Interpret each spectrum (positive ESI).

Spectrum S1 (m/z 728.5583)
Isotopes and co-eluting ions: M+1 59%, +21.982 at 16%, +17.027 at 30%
95.0852 [16](C7H11+) 109.1011 [19](C8H13+) 168.1918 [13] 199.9886 [12] 337.2731 [100](C21H37O3+) 392.2941 [25](C27H38NO+)
-> Composition C41H79NO7P+; not identified further. Retention 15.9 min. Energy setting: 30.

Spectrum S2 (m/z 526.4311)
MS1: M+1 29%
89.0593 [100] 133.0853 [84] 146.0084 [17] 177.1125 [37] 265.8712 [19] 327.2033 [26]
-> Ion C27H60NO8+, likely [M+NH4]+ of C27H56O8; structure open. Class: Organooxygen compounds. Retention 15.9 min. Energy setting: 30.
Possible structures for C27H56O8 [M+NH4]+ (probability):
- 0.19 CCCCCCCCCCCCCOCCOCCOCCOCCOCCOCCOCCO
- 0.10 CCCCCCCCCCCC(C)OCCOCCOCCOCCOCCOCCOCCO (in silico)
- 0.71 something else

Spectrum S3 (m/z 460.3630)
88.1117 [37] 159.0654 [100](C7H11O4+) 329.3148 [25] 383.3163 [55]
-> Composition C25H50NO6+; not identified further. Retention 15.8 min. Energy setting: 30.

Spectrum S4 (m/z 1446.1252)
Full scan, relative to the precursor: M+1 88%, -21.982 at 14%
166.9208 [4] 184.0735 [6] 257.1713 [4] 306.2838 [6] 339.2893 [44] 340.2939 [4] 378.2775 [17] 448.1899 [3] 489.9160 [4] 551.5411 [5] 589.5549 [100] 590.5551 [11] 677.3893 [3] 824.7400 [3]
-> No annotation. Retention 15.8 min. Energy setting: 30.

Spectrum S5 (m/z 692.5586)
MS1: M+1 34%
85.1011 [45](C6H13+) 104.9112 [8] 268.2648 [15] 539.5413 [9] 551.5399 [100](C36H71O3+ (loss of C2H8NO4P))
-> Composition C38H79NO7P+; not identified further. Class: Glycerophospholipids. Retention 15.9 min. Energy setting: 30.

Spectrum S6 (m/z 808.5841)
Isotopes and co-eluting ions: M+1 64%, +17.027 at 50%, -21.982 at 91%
86.0962 [29](C5H12N+) 97.1012 [16](C7H13+) 111.9437 [12] 146.9817 [76](C2H5NaO4P+) 184.0735 [55] 203.8359 [14] 208.9981 [15] 291.0313 [13] 383.3515 [37](C24H47O3+) 491.2324 [14] 603.5746 [25] 625.5515 [27](C40H74NaO3+ (loss of C4H10NO5P)) 667.5655 [63] 734.9999 [15] 740.0967 [15] 749.5422 [100](C42H79NaO7P+ (loss of C2H5NO))
-> Composition C44H84NNaO8P+; not identified further. Another ion of the same compound would help confirm this. Retention 15.9 min. Energy setting: 30.

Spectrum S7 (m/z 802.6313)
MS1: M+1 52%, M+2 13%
86.0963 [3] 184.0732 [100](C5H15NO4P+)
-> phosphatidylcholine; PC 37:1; C45H88NO8P; [M+H]+. Retention 16.0 min. Energy setting: 30.

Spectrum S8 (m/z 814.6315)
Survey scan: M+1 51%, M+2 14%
86.0962 [3] 184.0733 [100](C5H15NO4P+)
-> Ion C46H89NO8P+, likely [M+H]+ of C46H88NO8P; structure open. Retention 15.8 min. Energy setting: 30.

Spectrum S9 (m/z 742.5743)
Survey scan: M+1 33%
81.0699 [6](C6H9+) 83.0856 [10](C6H11+) 95.0858 [8](C7H11+) 97.1009 [8](C7H13+) 109.1008 [8](C8H13+) 135.1170 [7](C10H15+) 325.2749 [7] 337.2731 [16](C21H37O3+) 339.2883 [100](C21H39O3+) 353.3049 [19](C22H41O3+) 379.2438 [6] 404.2924 [17](C21H43NO4P+) 601.5604 [8]
-> Ion formula probably C42H81NO7P+. Retention 15.9 min. Energy setting: 30.

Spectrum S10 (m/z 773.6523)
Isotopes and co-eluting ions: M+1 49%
86.0962 [3] 184.0733 [100](C5H15NO4P+) 632.5710 [3]
-> SM 39:1;O2, C44H89N2O6P, [M+H]+; sphingomyelin by its class-specific fragments. Retention 15.9 min. Energy setting: 30.

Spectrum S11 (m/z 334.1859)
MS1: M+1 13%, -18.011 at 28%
99.0435 [64](C5H7O2+) 101.0594 [51](C5H9O2+) 113.0598 [100](C6H9O2+) 115.0755 [62](C6H11O2+) 165.7949 [46]
-> Composition C15H28NO7+; not identified further. Retention 15.8 min. Energy setting: 30.

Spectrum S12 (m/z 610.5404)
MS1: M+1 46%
66.9816 [20] 83.0853 [19](C6H11+) 83.1036 [18] 95.0856 [26](C7H11+) 250.2537 [49] 268.2634 [73](C17H34NO+) 286.2744 [38](C17H36NO2+) 313.2738 [100](C19H37O3+) 325.2729 [44](C20H37O3+) 337.2743 [93] 575.5044 [66] 592.5674 [26]
-> Composition C37H72NO5+; not identified further. Class: Glycerolipids. Retention 15.9 min. Energy setting: 30.

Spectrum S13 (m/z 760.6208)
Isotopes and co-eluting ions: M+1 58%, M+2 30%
184.0730 [100](C5H15NO4P+) 185.0765 [9]
-> Lipid: PC O-35:1 (C43H86NO7P, [M+H]+). Only the total of carbons and double bonds is known. Retention 15.9 min. Energy setting: 30.

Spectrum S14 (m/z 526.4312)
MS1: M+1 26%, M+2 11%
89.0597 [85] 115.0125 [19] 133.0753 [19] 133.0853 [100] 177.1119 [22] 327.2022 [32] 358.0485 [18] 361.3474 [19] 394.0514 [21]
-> Ion C27H60NO8+, likely [M+NH4]+ of C27H56O8; structure open. Retention 15.8 min. Energy setting: 30.
Possible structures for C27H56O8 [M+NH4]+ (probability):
- 0.19 CCCCCCCCCCCCCOCCOCCOCCOCCOCCOCCOCCO
- 0.10 CCCCCCCCCCCC(C)OCCOCCOCCOCCOCCOCCOCCO (in silico)
- 0.71 something else

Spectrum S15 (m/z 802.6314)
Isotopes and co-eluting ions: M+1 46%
86.0962 [3] 184.0732 [100](C5H15NO4P+) 185.0763 [5]
-> PC 37:1, C45H88NO8P, [M+H]+; phosphatidylcholine by its class-specific fragments. Retention 15.9 min. Energy setting: 30.

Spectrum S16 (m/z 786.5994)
86.0963 [2] 184.0733 [100](C5H15NO4P+)
-> Composition C44H85NO8P+; not identified further. Retention 15.9 min. Energy setting: 30.

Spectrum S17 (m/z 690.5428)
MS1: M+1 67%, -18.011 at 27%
250.2511 [16] 285.2425 [24](C17H33O3+) 299.2569 [100](C18H35O3+) 313.2734 [52](C19H37O3+) 392.2905 [20](C20H43NO4P+)
-> Ion C38H77NO7P+, likely [M+H]+ of C38H76NO7P; structure open. Class: Glycerophospholipids. Retention 15.9 min. Energy setting: 30.

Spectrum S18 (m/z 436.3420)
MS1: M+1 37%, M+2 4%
57.0546 [9] 65.0408 [9] 71.0856 [16](C5H11+) 72.9071 [9] 123.0801 [14](C8H11O+) 149.0229 [100](C8H5O3+) 163.8191 [9] 167.0340 [18](C8H7O4+)
-> Ion C26H46NO4+, likely [M+NH4]+ of C26H42O4; structure open. Retention 15.8 min. Energy setting: 30.
Possible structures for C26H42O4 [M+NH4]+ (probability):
- 0.11 Dinonyl phthalate, CCCCCCCCCOC(=O)c1ccccc1C(=O)OCCCCCCCCC
- 0.05 Octyl decyl phthalate, CCCCCCCCCCOC(=O)c1ccccc1C(=O)OCCCCCCCC
- 0.04 1-O-heptyl 2-O-undecyl benzene-1,2-dicarboxylate, CCCCCCCCCCCOC(=O)c1ccccc1C(=O)OCCCCCCC
- 0.03 bis(2-ethylheptyl) benzene-1,2-dicarboxylate, CCCCCC(CC)COC(=O)c1ccccc1C(=O)OCC(CC)CCCCC
- 0.77 something else

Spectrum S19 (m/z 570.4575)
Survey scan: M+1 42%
89.0595 [100](C4H9O2+) 133.0857 [89](C6H13O3+) 177.1124 [25](C8H17O4+) 194.8395 [19] 371.2304 [26]
-> Ion C29H64NO9+, likely [M+NH4]+ of C29H60O9; structure open. Retention 15.9 min. Energy setting: 30.
Possible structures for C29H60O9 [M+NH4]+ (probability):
- 0.26 CCCCCCCCCCCC(C)OCCOCCOCCOCCOCCOCCOCCOCCO
- 0.14 CCCCCCCCCCCCCOCCOCCOCCOCCOCCOCCOCCOCCO
- 0.04 CCCCCCCCCCC(CC)OCCOCCOCCOCCOCCOCCOCCOCCO (in silico)
- 0.03 CCCCCCC(CCCCCC)OCCOCCOCCOCCOCCOCCOCCOCCO (in silico)
- 0.53 something else

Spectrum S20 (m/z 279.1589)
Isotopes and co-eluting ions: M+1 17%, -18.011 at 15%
63.9116 [11] 149.0230 [100](C8H5O3+ (loss of C8H18O)) 211.7558 [11]
-> Composition C16H23O4+; not identified further. Retention 15.9 min. Energy setting: 30.
Possible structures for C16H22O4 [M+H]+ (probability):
- 0.26 Dibutyl phthalate, CCCCOC(=O)c1ccccc1C(=O)OCCCC
- 0.05 Octyl hydrogen phthalate, CCCCCCCCOC(=O)c1ccccc1C(=O)O
- 0.04 Diisobutyl phthalate, CC(C)COC(=O)c1ccccc1C(=O)OCC(C)C
- 0.65 something else

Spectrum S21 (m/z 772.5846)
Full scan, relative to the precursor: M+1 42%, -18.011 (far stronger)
86.0961 [3] 184.0732 [100](C5H15NO4P+) 631.5659 [7](C41H75O4+ (loss of C2H8NO4P))
-> Composition C43H83NO8P+; not identified further. Retention 15.9 min. Energy setting: 30.

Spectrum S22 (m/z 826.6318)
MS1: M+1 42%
184.0731 [100](C5H15NO4P+) 826.6400 [2](C47H89NO8P+ (precursor))
-> Composition C47H89NO8P+; not identified further. Class: Glycerophospholipids. Retention 15.8 min. Energy setting: 30.

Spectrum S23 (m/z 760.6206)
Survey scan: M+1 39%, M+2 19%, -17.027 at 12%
86.0965 [3] 184.0731 [100](C5H15NO4P+)
-> [M+H]+ of PC O-35:1, C43H86NO7P (rule-based lipid annotation). Retention 15.9 min. Energy setting: 30.

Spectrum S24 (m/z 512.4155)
82.9128 [24] 88.1238 [27] 89.0351 [27] 89.0599 [78](C4H9O2+) 133.0858 [100](C6H13O3+) 177.1126 [32](C8H17O4+) 256.2630 [37](C16H34NO+) 327.2035 [35]
-> Composition C26H58NO8+; not identified further. Retention 15.9 min. Energy setting: 30.

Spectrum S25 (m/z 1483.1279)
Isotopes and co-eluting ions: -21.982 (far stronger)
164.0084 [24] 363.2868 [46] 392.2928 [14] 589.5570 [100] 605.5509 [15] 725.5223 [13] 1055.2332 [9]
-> Unassigned. Retention 15.8 min. Energy setting: 30.

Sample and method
Organism or sample type: Caenorhabditis elegans
Instrument: Thermo Orbitrap ID-X Tribrid
Time: day 1 adult
Genotype: wild type
Medium: NGM plates with OP50, 51 mM NaCl
Method: positive mode lipidomics, C18
Material: whole worms (day 1 adults)
Sample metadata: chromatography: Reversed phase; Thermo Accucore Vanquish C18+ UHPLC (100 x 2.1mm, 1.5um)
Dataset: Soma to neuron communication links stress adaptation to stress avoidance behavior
